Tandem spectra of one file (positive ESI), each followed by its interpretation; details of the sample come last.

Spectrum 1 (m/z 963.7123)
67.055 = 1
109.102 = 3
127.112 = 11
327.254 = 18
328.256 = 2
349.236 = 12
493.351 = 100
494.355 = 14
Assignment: The ion is C54H100NaO12+. Likely class: Glycerolipids. Eluted at 291 s.
Peaks: m/z 127.112 C8H15O+; m/z 327.254 C19H35O4+; m/z 493.351 C27H50NaO6+

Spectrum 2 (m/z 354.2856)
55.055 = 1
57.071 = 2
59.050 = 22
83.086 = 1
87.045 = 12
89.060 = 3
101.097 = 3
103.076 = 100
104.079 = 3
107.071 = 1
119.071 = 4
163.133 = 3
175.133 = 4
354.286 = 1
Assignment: C17H40NO6+; most likely C17H36O6 as [M+NH4]+. No structure assigned. Likely class: Organooxygen compounds. Eluted at 292 s.
Peaks: m/z 59.050 C3H7O+; m/z 87.045 C4H7O2+; m/z 103.076 C5H11O2+; m/z 175.133 C9H19O3+; m/z 354.286 precursor
Possible structures for C17H36O6 [M+NH4]+ (probability): CCCCOCCOCCOCOCCOCCOCCCC (0.42); not listed (0.58)

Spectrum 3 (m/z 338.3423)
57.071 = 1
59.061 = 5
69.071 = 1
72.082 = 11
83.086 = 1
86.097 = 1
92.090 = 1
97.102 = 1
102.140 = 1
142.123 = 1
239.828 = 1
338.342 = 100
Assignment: The ion is C22H44NO+. Eluted at 292 s.
Peaks: m/z 57.071 C4H9+; m/z 69.071 C5H9+; m/z 72.082 C4H10N+; m/z 83.086 C6H11+; m/z 86.097 C5H12N+; m/z 97.102 C7H13+; m/z 142.123 C8H16NO+; m/z 338.342 precursor

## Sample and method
Organism or sample type: Homo sapiens
Preparation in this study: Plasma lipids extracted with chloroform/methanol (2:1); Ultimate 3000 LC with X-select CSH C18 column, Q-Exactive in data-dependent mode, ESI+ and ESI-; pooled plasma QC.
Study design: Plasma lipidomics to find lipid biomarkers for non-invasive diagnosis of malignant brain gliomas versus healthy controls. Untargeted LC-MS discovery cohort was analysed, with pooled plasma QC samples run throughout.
Method: positive mode (ESI+)
Extract: chloroform/methanol (2:1)
Material: plasma
Study: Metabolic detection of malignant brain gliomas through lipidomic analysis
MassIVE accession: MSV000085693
